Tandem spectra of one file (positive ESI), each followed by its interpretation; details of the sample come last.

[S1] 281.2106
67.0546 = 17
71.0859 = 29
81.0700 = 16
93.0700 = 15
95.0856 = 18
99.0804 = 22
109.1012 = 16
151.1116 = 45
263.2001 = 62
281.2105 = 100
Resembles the [M+H]+ spectrum of FA 18:2;O (m/z 297.2424); the precursor differs by -CH4. So [M+H]+ of C17H28O3. The scaffold is a hypothesis. tR 5.6 min.

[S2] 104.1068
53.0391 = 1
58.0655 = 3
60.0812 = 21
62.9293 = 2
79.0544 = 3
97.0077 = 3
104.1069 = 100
[M]+ of C5H14NO: Choline, C[N+](C)(C)CCO. Class: Organonitrogen compounds. Confidence 0.92. tR 6.0 min.
Possible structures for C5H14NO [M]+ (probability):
- Choline, C[N+](C)(C)CCO: 0.92
- not listed: 0.08

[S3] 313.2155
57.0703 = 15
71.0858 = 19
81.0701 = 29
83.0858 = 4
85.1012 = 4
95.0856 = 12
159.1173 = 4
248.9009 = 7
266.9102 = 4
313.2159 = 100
The ion is C21H29O2+. Confidence 1.00. tR 6.4 min.

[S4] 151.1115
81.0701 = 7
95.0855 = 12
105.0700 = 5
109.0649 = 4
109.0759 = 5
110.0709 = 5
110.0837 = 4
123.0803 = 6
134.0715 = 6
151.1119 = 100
The ion is C10H15O+. Confidence 1.00. tR 7.5 min.

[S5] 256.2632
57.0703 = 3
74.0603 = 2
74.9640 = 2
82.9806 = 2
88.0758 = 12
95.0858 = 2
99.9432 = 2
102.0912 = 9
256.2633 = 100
Fragments: 102.0912 C5H12NO+, 88.0758 C4H10NO+, 57.0703 C4H9+. C16H34NO+; most likely C16H33NO as [M+H]+. No structure assigned. Confidence 0.95. tR 7.6 min.
Possible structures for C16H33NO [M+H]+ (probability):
- Palmitamide, CCCCCCCCCCCCCCCC(N)=O: 0.43
- 4-Dodecylmorpholine, CCCCCCCCCCCCN1CCOCC1: 0.04
- not listed: 0.53

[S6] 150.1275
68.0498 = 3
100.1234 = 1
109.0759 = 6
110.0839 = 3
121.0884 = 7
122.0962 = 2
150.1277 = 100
Assigned ions: 122.0962 C8H12N+, 68.0498 C4H6N+. The ion is C10H16N+. Confidence 0.97. tR 9.2 min.

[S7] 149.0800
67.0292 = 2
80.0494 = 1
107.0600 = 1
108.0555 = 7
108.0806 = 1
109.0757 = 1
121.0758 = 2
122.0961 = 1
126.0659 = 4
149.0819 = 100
Fragments: 108.0555 C5H6N3+, 67.0292 C3H3N2+. The ion is C7H9N4+. Confidence 0.91. tR 11.7 min.

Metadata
Sample origin: Homo sapiens
Acquired on: Q Exactive
Preparation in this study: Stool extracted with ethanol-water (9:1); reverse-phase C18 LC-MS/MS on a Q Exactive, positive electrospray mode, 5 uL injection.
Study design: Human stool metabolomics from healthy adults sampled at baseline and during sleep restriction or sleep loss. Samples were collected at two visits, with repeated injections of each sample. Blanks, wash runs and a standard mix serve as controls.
Run details: extract: ethanol-water (9:1); method: C18 reverse phase, positive mode, Q Exactive; treatment: baseline (normal sleep); material: stool; time: visit 1
Data set: ONR Primary - Stool
Tags: metabolomics, GNPS, Humans, Sleep
